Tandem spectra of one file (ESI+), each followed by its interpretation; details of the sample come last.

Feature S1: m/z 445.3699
intense [> 25 %]: 417.3737 [C28H49O2+]	445.3701 [C29H49O3+ (precursor)]
moderate [5–25 %]: 137.0611	139.0755 [C8H11O2+]	277.2145	385.3494 [C27H45O+]	403.3606 [C27H47O2+]	427.3620
faint [≤ 5 %]: 95.0861 [C7H11+]	151.0762 [C9H11O2+]	165.0902 [C10H13O2+]	179.1023	207.1356	235.1663	263.2027 [C17H27O2+]	273.2198	291.2352	305.2120 [C19H29O3+]	333.2825	375.3329	399.3583	428.3723
Which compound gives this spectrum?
The ion is C29H49O3+. Estimated probability 0.97. It comes off at 7.0 min.
Ranked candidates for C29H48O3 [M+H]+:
CC(=O)Oc1cc(C)c2c(c1)CCC(C)(CCCC(C)CCCC(C)CCCC(C)C)O2 (0.10)
CC(=CCC1=C(C)C(=O)C2(C)OC2(C)C1=O)CCCC(C)CCCC(C)CCCC(C)C (0.04)
something else (0.86)

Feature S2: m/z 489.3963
intense [> 25 %]: 177.0913 [C11H13O2+]	429.3736 [C29H49O2+]	489.3943 [C31H53O4+ (precursor)]
moderate [5–25 %]: 131.0852 [C10H11+]	149.0963 [C10H13O+]	165.0908 [C10H13O2+]	191.1436 [C13H19O+]
faint [≤ 5 %]: 137.0955 [C9H13O+]	233.1539 [C15H21O2+]	373.3120 [C25H41O2+]	401.3784 [C28H49O+]	411.3633 [C29H47O+]
What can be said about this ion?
The ion is C31H53O4+. Estimated probability 0.98. It comes off at 5.9 min.

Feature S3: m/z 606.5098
intense [> 25 %]: 285.2415 [C17H33O3+]	339.2911 [C21H39O3+]	571.4747 [C37H63O4+]	589.4858 [C37H65O5+]
moderate [5–25 %]: 95.0897	215.1805 [C16H23+]	233.1909 [C16H25O+]	265.2610	269.2292	287.2357 [C20H31O+]	307.2242	309.2502	337.2739 [C21H37O3+]	361.2731 [C23H37O3+]
faint [≤ 5 %]: 135.1173 [C10H15+]	311.2507	606.5107 [C37H68NO5+ (precursor)]
What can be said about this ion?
DG 34:4, C37H64O5, [M+NH4]+; diacylglycerol by its class-specific fragments. Only the total of carbons and double bonds is known. It comes off at 7.0 min.

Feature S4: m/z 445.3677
intense [> 25 %]: 445.3683 [C29H49O3+ (precursor)]
moderate [5–25 %]: 139.0761 [C8H11O2+]	165.0914 [C10H13O2+]	289.2895 [C21H37+]	307.2994 [C21H39O+]	417.3739 [C28H49O2+]	427.3596 [C29H47O2+]
faint [≤ 5 %]: 69.0740	81.0714	83.0896	97.1024 [C7H13+]	111.1189	123.1181 [C9H15+]	135.1181 [C10H15+]	149.1328 [C11H17+]	163.1475 [C12H19+]	165.0555 [C9H9O3+]	193.0860 [C11H13O3+]	203.1083 [C13H15O2+]	217.1263	409.3494 [C29H45O+]	428.3673 [C29H48O2+•]
What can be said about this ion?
The ion is C29H49O3+. Estimated probability 0.98. It comes off at 7.3 min.

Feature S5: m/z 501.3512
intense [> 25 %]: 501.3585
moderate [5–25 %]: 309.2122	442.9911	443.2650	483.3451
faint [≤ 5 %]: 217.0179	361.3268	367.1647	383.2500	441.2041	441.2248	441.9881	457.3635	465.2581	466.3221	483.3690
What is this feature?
Not annotated. It comes off at 3.2 min.

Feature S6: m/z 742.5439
intense [> 25 %]: 601.5198 [C39H69O4+]	742.5436 [C41H77NO8P+ (precursor)]
moderate [5–25 %]: 184.0733 [C5H15NO4P+]	573.4847	599.5062 [C39H67O4+]
faint [≤ 5 %]: 269.2283 [C20H29+]	573.5056
Annotation?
The ion is C41H77NO8P+. Likely class: Glycerophospholipids. Estimated probability 1.00. It comes off at 5.9 min.

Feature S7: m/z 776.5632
intense [> 25 %]: 387.2901 [C25H39O3+]	776.5613 [C45H79NO7P+ (precursor)]
moderate [5–25 %]: 184.0735 [C5H15NO4P+]	385.2747	390.2771 [C20H41NO4P+]	635.5405 [C43H71O3+]
faint [≤ 5 %]: 392.2941	510.2985 [C27H45NO6P+]	591.5732 [C39H75O3+]	733.5065
Identity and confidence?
The ion is C45H79NO7P+. Likely class: Glycerophospholipids. Estimated probability 1.00. It comes off at 7.1 min.

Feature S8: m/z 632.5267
intense [> 25 %]: 335.2598 [C21H35O3+]	337.2756 [C21H37O3+]	597.4888 [C39H65O4+]	615.5001 [C39H67O5+]	632.5284 [C39H70NO5+ (precursor)]
moderate [5–25 %]: 261.2232 [C18H29O+]
faint [≤ 5 %]: 263.2379 [C18H31O+]	339.2910 [C21H39O3+]
What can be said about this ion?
Level 3: DG 18:2_18:3 | C39H66O5 | [M+NH4]+. It comes off at 6.9 min.

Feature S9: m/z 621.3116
intense [> 25 %]: 509.1868 [C25H35O7P2+]	565.2501 [C29H43O7P2+]	621.3129 [C33H51O7P2+ (precursor)]
moderate [5–25 %]: 223.0523 [C11H12O3P+]	271.2064 [C19H27O+]	279.1153 [C15H20O3P+]	335.1786	433.1555 [C19H31O7P2+]	453.1244 [C21H27O7P2+]
faint [≤ 5 %]: 215.1433 [C15H19O+]	297.1256 [C15H22O4P+]	397.0620 [C17H19O7P2+]	619.3405
Which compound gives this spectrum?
Ion C33H51O7P2+, likely [M+H]+ of C33H50O7P2; structure open. Estimated probability 0.95. It comes off at 4.7 min.
Ranked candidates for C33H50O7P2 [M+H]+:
CC(C)(C)c1ccc(OP2OCC3(CO2)COP(=O)(Oc2ccc(C(C)(C)C)cc2C(C)(C)C)OC3)c(C(C)(C)C)c1 (0.30)
CC(C)(C)c1ccc(OP2(=O)OCC3(CO2)COP(=O)(c2ccc(C(C)(C)C)cc2C(C)(C)C)OC3)c(C(C)(C)C)c1 (in silico) (0.04)
something else (0.66)

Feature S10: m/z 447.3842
intense [> 25 %]: 429.3736 [C29H49O2+]	447.3820 [C29H51O3+ (precursor)]
moderate [5–25 %]: 149.0958 [C10H13O+]	165.0902	177.0909 [C11H13O2+]	387.3610 [C27H47O+]	401.3782 [C28H49O+]	411.3633 [C29H47O+]
faint [≤ 5 %]: 137.0954 [C9H13O+]	191.1044	357.3219	429.3327
Identity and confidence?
Ion C29H51O3+, likely [M+H]+ of C29H50O3; structure open. Estimated probability 0.88. It comes off at 4.5 min.
Ranked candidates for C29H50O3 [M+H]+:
Tocopherylquinone, CC1=C(C)C(=O)C(CCC(C)(O)CCCC(C)CCCC(C)CCCC(C)C)=C(C)C1=O (0.30)
CC1=C(C)C(=O)C2(CCC(C)CCCC(C)CCCC(C)CCCC(C)C)OC2(C)C1=O (0.14)
CC1=C(C)C2(O)OC(C)(CCCC(C)CCCC(C)CCCC(C)C)CCC2=C(C)C1=O (0.11)
CC1=C(C)C2=C(CCC(C)(CCCC(C)CCCC(C)CCCC(C)C)O2)C(C)(O)C1=O (0.10)
CCCCCCCCCCCCCCCCC1(C)CCC2=C(C)C(=O)C(C)=C(C)C2(O)O1 (0.09)
something else (0.26)

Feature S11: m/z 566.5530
intense [> 25 %]: 548.5421 [C36H70NO2+]	566.5516 [C36H72NO3+ (precursor)]
moderate [5–25 %]: 266.2889	284.2945 [C18H38NO+]	302.3066 [C18H40NO2+]
What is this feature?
Ion C36H72NO3+, likely [M+H]+ of C36H71NO3; structure open. Estimated probability 0.96. It comes off at 7.2 min.

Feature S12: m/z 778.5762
intense [> 25 %]: 389.3062 [C25H41O3+]	390.2780	778.5767 [C45H81NO7P+ (precursor)]
moderate [5–25 %]: 387.2903 [C25H39O3+]	637.5558 [C43H73O3+]
faint [≤ 5 %]: 512.3159 [C27H47NO6P+]
Annotation?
Ion C45H81NO7P+, likely [M+H]+ of C45H80NO7P; structure open. Likely class: Glycerophospholipids. Estimated probability 0.99. It comes off at 7.2 min.

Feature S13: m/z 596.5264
intense [> 25 %]: 299.2590 [C18H35O3+]	337.2752 [C21H37O3+]	561.4880 [C36H65O4+]	596.5246 [C36H70NO5+ (precursor)]
moderate [5–25 %]: 263.2367 [C18H31O+]	579.4968 [C36H67O5+]
Annotation?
Level 3: DG 15:0_18:2 | C36H66O5 | [M+NH4]+. Chain lengths come from the fragments; sn-positions and double-bond positions are open. It comes off at 7.2 min.

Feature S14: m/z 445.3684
intense [> 25 %]: 165.0907 [C10H13O2+]	427.3569 [C29H47O2+]	445.3690 [C29H49O3+ (precursor)]
moderate [5–25 %]: 177.0889	179.1069 [C11H15O2+]	191.1087	203.1068 [C13H15O2+]	205.1212
faint [≤ 5 %]: 137.0928	149.0946
Best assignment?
The ion is C29H49O3+. Likely class: Prenol lipids. Estimated probability 1.00. It comes off at 3.0 min.
Ranked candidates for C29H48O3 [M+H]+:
Cc1c(C)c2c(c(C)c1O)CCC(C)(CCCC(C)CCCC(C)CCCC(C)C=O)O2 (in silico) (0.09)
CC(C)=CCCC(C)CCCC(C)CCCC(C)(O)CCC1=C(C)C(=O)C(C)=C(C)C1=O (0.03)
something else (0.88)

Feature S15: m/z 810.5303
intense [> 25 %]: 625.5197	810.5297 [C44H77NO10P+ (precursor)]
moderate [5–25 %]: 207.9986	603.5345 [C39H71O4+]
faint [≤ 5 %]: 184.0738	339.2920	616.1791	723.4980 [C41H72O8P+]
What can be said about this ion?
Lipid: PS 38:5 (C44H76NO10P, [M+H]+). Only the total of carbons and double bonds is known. It comes off at 5.9 min.

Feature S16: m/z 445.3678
intense [> 25 %]: 445.3687 [C29H49O3+ (precursor)]
moderate [5–25 %]: 139.0764 [C8H11O2+]	289.2893 [C21H37+]	307.2989 [C21H39O+]	417.3719 [C28H49O2+]	427.3591 [C29H47O2+]
faint [≤ 5 %]: 95.0860 [C7H11+]	111.1165 [C8H15+]	123.1189	149.1319 [C11H17+]	151.0777	163.1487 [C12H19+]	165.0552 [C9H9O3+]	165.0919 [C10H13O2+]	177.0905 [C11H13O2+]	193.0852 [C11H13O3+]	217.1228 [C14H17O2+]	221.1184 [C13H17O3+]	231.1372 [C15H19O2+]	399.3639 [C28H47O+]	427.3798	428.3695
Annotation?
The ion is C29H49O3+. Estimated probability 0.98. It comes off at 6.7 min.

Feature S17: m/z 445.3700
intense [> 25 %]: 403.3583 [C27H47O2+]	445.3678 [C29H49O3+ (precursor)]
moderate [5–25 %]: 137.0611 [C8H9O2+]	139.0776	165.0920 [C10H13O2+]	167.0704 [C9H11O3+]	289.2899 [C21H37+]	307.2994 [C21H39O+]	385.3470 [C27H45O+]	417.3741 [C28H49O2+]	427.3546	428.3692
faint [≤ 5 %]: 57.0730	151.0779	193.0847	231.1415	427.3786
Identity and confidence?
The ion is C29H49O3+. Estimated probability 0.98. It comes off at 6.5 min.
Ranked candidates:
CC(=O)Oc1cc(C)c2c(c1)CCC(C)(CCCC(C)CCCC(C)CCCC(C)C)O2 as [M+H]+ (0.16)
Alpha-Tocospiro A, CC(=O)C1(O)C(C)=C(C)C(=O)C12CCC(C)(CCCC(C)CCCC(C)CCCC(C)C)O2 as [M+H-H2O]+ (0.04)
something else (0.80)

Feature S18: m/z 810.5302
intense [> 25 %]: 625.5195	810.5283 [C44H77NO10P+ (precursor)]
moderate [5–25 %]: 339.2897 [C21H39O3+]	616.1772
Best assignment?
PS 38:5, C44H76NO10P, [M+H]+; phosphatidylserine by its class-specific fragments. Sum composition; the individual chains are not resolved. It comes off at 5.5 min.

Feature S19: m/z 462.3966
intense [> 25 %]: 445.3677 [C29H49O3+]	462.3949 [C29H52NO3+ (precursor)]
moderate [5–25 %]: 341.0176	429.0886	444.3842 [C29H50NO2+]	445.1189
faint [≤ 5 %]: 403.3612
Identity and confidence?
The ion is C29H52NO3+. Estimated probability 0.95. It comes off at 6.0 min.

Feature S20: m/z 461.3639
intense [> 25 %]: 401.3416 [C27H45O2+]	419.3527 [C27H47O3+]	461.3634 [C29H49O4+ (precursor)]
moderate [5–25 %]: 137.0602 [C8H9O2+]	173.0966 [C12H13O+]	183.0654 [C9H11O4+]	335.3306 [C23H43O+]	443.3510 [C29H47O3+]
faint [≤ 5 %]: 81.0711 [C6H9+]	95.0871	127.0400 [C6H7O3+]	153.0532	155.0702 [C8H11O3+]	317.3196 [C23H41+]	383.3298 [C27H43O+]
Which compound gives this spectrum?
The ion is C29H49O4+. Estimated probability 0.97. It comes off at 4.2 min.

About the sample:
Species named by the depositors: Homo sapiens/Rattus norvegicus
Method: QTOF positive mode
Study: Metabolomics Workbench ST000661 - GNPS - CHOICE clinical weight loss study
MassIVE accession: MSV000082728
